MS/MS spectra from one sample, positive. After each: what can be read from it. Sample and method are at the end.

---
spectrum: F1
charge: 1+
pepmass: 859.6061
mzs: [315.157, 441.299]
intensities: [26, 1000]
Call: Ion formula C52H84NaO8+; adduct and structure open. Estimated probability 0.97. tR 4.4 min. Collision energy 35.

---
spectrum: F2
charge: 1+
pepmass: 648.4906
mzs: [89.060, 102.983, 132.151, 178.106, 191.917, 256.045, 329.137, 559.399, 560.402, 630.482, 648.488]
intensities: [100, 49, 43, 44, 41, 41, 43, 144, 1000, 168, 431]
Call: Unassigned. tR 5.4 min. Collision energy 35.

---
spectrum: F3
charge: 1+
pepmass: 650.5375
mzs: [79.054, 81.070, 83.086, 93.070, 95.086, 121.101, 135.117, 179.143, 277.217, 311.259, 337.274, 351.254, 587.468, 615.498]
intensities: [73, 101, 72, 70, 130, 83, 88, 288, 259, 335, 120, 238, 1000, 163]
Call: C39H72NO6+; most likely C39H68O6 as [M+NH4]+. No structure assigned. Estimated probability 0.74. tR 4.6 min. Collision energy 35.
Peak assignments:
- 79.054 C6H7+
- 81.070 C6H9+
- 83.086 C6H11+
- 93.070 C7H9+
- 95.086 C7H11+
- 121.101 C9H13+
- 135.117 C10H15+
- 179.143 C12H19O+
- 277.217 C18H29O2+
- 311.259 C19H35O3+
- 337.274 C21H37O3+
- 351.254 C21H35O4+
- 587.468 C37H63O5+ loss of C2H9NO
- 615.498 C39H67O5+ loss of H2O + NH3

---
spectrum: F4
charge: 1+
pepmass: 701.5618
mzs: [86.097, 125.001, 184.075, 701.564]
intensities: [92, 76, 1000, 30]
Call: Lipid: SM 34:2;O2 (C39H77N2O6P, [M+H]+). tR 5.5 min. Collision energy 35.
Peak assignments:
- 86.097 C5H12N+
- 125.001 C2H6O4P+
- 184.075 C12H10NO+
- 701.564 C39H78N2O6P+ precursor

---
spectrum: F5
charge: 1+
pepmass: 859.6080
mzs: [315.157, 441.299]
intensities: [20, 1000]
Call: Ion formula C52H84NaO8+; adduct and structure open. Estimated probability 0.97. tR 4.5 min. Collision energy 35.

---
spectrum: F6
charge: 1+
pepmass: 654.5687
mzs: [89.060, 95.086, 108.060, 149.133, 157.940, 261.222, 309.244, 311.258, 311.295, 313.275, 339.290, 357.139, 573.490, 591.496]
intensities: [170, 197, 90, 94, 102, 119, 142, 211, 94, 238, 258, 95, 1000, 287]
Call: Ion formula C39H76NO6+; adduct and structure open. Estimated probability 0.95. tR 5.3 min. Collision energy 35.
Peak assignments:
- 95.086 C7H11+
- 149.133 C11H17+
- 261.222 C18H29O+
- 309.244 C19H33O3+
- 311.258 C19H35O3+
- 311.295 C20H39O2+
- 313.275 C19H37O3+
- 339.290 C21H39O3+
- 573.490 C37H65O4+ loss of C2H11NO2
- 591.496 C37H67O5+ loss of C2H9NO

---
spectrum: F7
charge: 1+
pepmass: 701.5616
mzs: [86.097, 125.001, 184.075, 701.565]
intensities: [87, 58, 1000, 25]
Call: Lipid SM 34:2;O2 (C39H77N2O6P, [M+H]+); chains and positions are not fixed. Estimated probability 0.97. tR 5.3 min. Collision energy 35.
Peak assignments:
- 86.097 C5H12N+
- 125.001 C2H6O4P+
- 184.075 C12H10NO+
- 701.565 C39H78N2O6P+ precursor

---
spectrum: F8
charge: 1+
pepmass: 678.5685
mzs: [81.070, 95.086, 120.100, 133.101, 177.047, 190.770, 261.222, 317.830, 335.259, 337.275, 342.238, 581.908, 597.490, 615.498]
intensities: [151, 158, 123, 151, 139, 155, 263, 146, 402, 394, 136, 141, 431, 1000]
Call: C41H76NO6+; most likely C41H72O6 as [M+NH4]+. No structure assigned. Estimated probability 0.93. tR 4.7 min. Collision energy 35.
Peak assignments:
- 81.070 C6H9+
- 95.086 C7H11+
- 261.222 C18H29O+
- 335.259 C21H35O3+
- 337.275 C21H37O3+
- 597.490 C39H65O4+ loss of C2H11NO2
- 615.498 C39H67O5+ loss of C2H9NO

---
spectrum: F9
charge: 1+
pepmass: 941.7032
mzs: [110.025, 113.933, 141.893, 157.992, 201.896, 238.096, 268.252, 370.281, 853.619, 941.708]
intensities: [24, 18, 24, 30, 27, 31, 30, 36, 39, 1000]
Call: Unassigned. tR 5.4 min. Collision energy 35.

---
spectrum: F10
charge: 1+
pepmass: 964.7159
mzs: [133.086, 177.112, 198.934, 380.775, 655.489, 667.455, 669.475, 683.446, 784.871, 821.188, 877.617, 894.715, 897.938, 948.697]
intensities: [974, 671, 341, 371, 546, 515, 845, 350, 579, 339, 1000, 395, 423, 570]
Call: Unassigned. tR 5.3 min. Collision energy 35.

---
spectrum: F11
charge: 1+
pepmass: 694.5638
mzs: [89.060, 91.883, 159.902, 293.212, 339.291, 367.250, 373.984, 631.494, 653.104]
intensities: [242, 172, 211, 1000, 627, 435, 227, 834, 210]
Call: Formula C41H75NO7 ([M+H]+), rings plus double bonds: 5. No structure assigned. tR 4.4 min. Collision energy 35.
Peak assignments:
- 293.212 C18H29O3+
- 339.291 C21H39O3+
- 367.250 C21H35O5+
- 631.494 C39H67O6+ loss of C2H9NO

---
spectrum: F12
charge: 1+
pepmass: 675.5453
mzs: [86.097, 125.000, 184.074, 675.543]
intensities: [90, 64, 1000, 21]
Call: C37H76N2O6P+; most likely C37H75N2O6P as [M+H]+. No structure assigned. Estimated probability 0.96. tR 5.2 min. Collision energy 35.
Peak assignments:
- 86.097 C5H12N+
- 125.000 C2H6O4P+
- 184.074 C5H15NO4P+
- 675.543 C37H76N2O6P+ precursor

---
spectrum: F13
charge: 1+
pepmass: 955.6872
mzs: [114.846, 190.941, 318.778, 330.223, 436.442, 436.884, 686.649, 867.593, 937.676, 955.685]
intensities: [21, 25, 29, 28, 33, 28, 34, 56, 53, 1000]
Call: No annotation. tR 5.4 min. Collision energy 35.

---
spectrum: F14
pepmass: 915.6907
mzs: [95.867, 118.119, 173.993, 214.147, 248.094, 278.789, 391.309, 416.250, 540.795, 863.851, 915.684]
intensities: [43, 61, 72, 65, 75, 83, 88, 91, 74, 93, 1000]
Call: Unknown. tR 5.0 min. Collision energy 35.

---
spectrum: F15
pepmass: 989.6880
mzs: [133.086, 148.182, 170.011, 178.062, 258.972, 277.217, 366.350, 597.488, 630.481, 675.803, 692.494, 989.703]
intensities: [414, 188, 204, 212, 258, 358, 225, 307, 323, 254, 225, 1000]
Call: No annotation. tR 5.2 min. Collision energy 35.

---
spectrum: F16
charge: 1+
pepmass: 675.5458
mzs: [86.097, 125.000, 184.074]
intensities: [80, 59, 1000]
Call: Fragments are those of a sphingomyelin. Mass fits SM 32:1;O2, C37H75N2O6P, as [M+H]+. tR 5.2 min. Collision energy 35.
Peak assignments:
- 86.097 C5H12N+
- 125.000 C2H6O4P+
- 184.074 C5H15NO4P+

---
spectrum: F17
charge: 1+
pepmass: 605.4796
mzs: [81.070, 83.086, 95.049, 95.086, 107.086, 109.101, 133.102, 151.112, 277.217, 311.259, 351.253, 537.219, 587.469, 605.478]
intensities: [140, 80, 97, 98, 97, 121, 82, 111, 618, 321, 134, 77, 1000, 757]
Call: Ion formula C37H65O6+; adduct and structure open. Estimated probability 0.97. tR 4.9 min. Collision energy 35.
Peak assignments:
- 81.070 C6H9+
- 83.086 C6H11+
- 95.049 C6H7O+
- 95.086 C7H11+
- 107.086 C8H11+
- 109.101 C8H13+
- 151.112 C10H15O+
- 277.217 C18H29O2+
- 311.259 C19H35O3+
- 351.253 C21H35O4+
- 587.469 C37H63O5+ loss of H2O
- 605.478 C37H65O6+ precursor

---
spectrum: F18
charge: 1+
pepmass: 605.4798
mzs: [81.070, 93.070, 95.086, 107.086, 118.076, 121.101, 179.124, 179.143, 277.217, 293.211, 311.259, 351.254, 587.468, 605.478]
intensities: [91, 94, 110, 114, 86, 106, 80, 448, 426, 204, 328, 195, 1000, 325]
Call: C37H65O6+; most likely C37H64O6 as [M+H]+. No structure assigned. Estimated probability 0.93. tR 4.6 min. Collision energy 35.
Peak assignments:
- 81.070 C6H9+
- 93.070 C7H9+
- 95.086 C7H11+
- 107.086 C8H11+
- 121.101 C9H13+
- 179.143 C12H19O+
- 277.217 C18H29O2+
- 293.211 C18H29O3+
- 311.259 C19H35O3+
- 351.254 C21H35O4+
- 587.468 C37H63O5+ loss of H2O
- 605.478 C37H65O6+ precursor

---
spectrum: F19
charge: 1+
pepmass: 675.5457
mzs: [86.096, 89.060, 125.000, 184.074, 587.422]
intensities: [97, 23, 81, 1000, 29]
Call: [M+H]+ of SM 32:1;O2, C37H75N2O6P (rule-based lipid annotation). tR 5.4 min. Collision energy 35.
Peak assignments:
- 86.096 C5H12N+
- 125.000 C2H6O4P+
- 184.074 C5H15NO4P+

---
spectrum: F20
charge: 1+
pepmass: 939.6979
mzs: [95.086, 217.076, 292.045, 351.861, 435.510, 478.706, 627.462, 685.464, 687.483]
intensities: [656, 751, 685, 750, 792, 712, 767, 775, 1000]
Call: No confident match or formula. tR 5.5 min. Collision energy 35.

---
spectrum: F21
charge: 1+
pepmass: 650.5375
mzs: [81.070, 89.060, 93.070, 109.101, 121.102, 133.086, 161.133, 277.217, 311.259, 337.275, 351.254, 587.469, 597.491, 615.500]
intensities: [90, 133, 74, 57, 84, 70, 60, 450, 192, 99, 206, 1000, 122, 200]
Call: C39H72NO6+; most likely C39H68O6 as [M+NH4]+. No structure assigned. Estimated probability 0.73. tR 4.9 min. Collision energy 35.
Peak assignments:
- 81.070 C6H9+
- 93.070 C7H9+
- 109.101 C8H13+
- 121.102 C9H13+
- 161.133 C12H17+
- 277.217 C18H29O2+
- 311.259 C19H35O3+
- 337.275 C21H37O3+
- 351.254 C21H35O4+
- 587.469 C37H63O5+ loss of C2H9NO
- 615.500 C39H67O5+ loss of H2O + NH3

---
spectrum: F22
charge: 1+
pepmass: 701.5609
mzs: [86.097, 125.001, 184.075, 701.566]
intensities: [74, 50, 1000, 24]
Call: Lipid SM 34:2;O2 (C39H77N2O6P, [M+H]+); chains and positions are not fixed. Estimated probability 0.97. tR 5.5 min. Collision energy 35.
Peak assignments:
- 86.097 C5H12N+
- 125.001 C2H6O4P+
- 184.075 C12H10NO+
- 701.566 C39H78N2O6P+ precursor

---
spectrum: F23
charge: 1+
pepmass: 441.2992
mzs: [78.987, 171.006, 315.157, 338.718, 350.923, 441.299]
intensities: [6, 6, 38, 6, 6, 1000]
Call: Ion formula C26H42NaO4+; adduct and structure open. Estimated probability 0.92. tR 4.4 min. Collision energy 35.
Peak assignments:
- 315.157 C17H24NaO4+ loss of C9H18
- 441.299 C26H42NaO4+ precursor
Structure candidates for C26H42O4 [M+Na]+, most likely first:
- 30% Diisononyl phthalate, CC(C)CCCCCCOC(=O)c1ccccc1C(=O)OCCCCCCC(C)C
- 9% Bis(3,5,5-trimethylhexyl) phthalate, CC(CCOC(=O)c1ccccc1C(=O)OCCC(C)CC(C)(C)C)CC(C)(C)C
- 4% CCC(C)CCCCCOC(=O)c1ccccc1C(=O)OCC(C)CCC(C)CC
- 4% bis(2-methyloctyl) benzene-1,2-dicarboxylate, CCCCCCC(C)COC(=O)c1ccccc1C(=O)OCC(C)CCCCCC
- 53% not listed

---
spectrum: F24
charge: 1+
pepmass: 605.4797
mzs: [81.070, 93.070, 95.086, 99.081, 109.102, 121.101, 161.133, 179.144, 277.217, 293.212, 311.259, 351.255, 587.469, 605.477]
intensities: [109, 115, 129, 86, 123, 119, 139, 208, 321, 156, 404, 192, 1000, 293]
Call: Ion formula C37H65O6+; adduct and structure open. Estimated probability 0.97. tR 4.6 min. Collision energy 35.
Peak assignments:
- 81.070 C6H9+
- 93.070 C7H9+
- 95.086 C7H11+
- 99.081 C6H11O+
- 109.102 C8H13+
- 121.101 C9H13+
- 161.133 C12H17+
- 179.144 C12H19O+
- 277.217 C18H29O2+
- 293.212 C18H29O3+
- 311.259 C19H35O3+
- 587.469 C37H63O5+ loss of H2O
- 605.477 C37H65O6+ precursor

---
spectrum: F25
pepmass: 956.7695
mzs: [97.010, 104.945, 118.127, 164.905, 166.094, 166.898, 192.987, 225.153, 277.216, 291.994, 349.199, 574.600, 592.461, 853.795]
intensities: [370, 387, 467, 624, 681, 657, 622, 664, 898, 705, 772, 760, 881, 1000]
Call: Unknown. tR 4.9 min. Collision energy 35.

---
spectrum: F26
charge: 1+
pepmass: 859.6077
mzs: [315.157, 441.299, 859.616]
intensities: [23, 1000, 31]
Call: Ion formula C52H84NaO8+; adduct and structure open. Class: Benzene and substituted derivatives. Estimated probability 0.97. tR 4.4 min. Collision energy 35.

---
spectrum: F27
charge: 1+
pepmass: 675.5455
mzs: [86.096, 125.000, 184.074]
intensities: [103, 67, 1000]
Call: C37H76N2O6P+; most likely C37H75N2O6P as [M+H]+. No structure assigned. Estimated probability 0.96. tR 5.3 min. Collision energy 35.
Peak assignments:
- 86.096 C5H12N+
- 125.000 C2H6O4P+
- 184.074 C5H15NO4P+

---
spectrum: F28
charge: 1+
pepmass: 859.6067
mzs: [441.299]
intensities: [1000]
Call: Ion formula C52H84NaO8+; adduct and structure open. Estimated probability 0.97. tR 4.6 min. Collision energy 35.

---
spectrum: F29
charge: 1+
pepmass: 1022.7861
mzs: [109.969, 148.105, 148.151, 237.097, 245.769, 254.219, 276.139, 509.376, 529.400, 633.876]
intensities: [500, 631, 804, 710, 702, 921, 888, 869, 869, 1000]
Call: No confident match or formula. tR 5.0 min. Collision energy 35.

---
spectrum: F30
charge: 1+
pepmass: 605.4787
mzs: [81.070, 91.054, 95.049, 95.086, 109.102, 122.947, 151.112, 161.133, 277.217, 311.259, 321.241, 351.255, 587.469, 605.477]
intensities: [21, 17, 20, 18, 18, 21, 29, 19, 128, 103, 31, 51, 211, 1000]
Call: Ion formula C37H65O6+; adduct and structure open. Estimated probability 0.97. tR 4.8 min. Collision energy 35.
Peak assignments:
- 81.070 C6H9+
- 91.054 C7H7+
- 95.049 C6H7O+
- 95.086 C7H11+
- 109.102 C8H13+
- 151.112 C10H15O+
- 161.133 C12H17+
- 277.217 C18H29O2+
- 311.259 C19H35O3+
- 587.469 C37H63O5+ loss of H2O
- 605.477 C37H65O6+ precursor

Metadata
Organism: Homo sapiens
Instrument: Obitrap ID-X Tribrid
Study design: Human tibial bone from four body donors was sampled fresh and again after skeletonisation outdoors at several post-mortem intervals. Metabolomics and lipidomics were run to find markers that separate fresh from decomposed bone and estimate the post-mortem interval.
Clinical group: deceased body donor
Decomposition stage: Fresh
Time: 2-10 days (fresh, pre-placement)
Method: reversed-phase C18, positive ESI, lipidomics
Material: tibial bone
Study: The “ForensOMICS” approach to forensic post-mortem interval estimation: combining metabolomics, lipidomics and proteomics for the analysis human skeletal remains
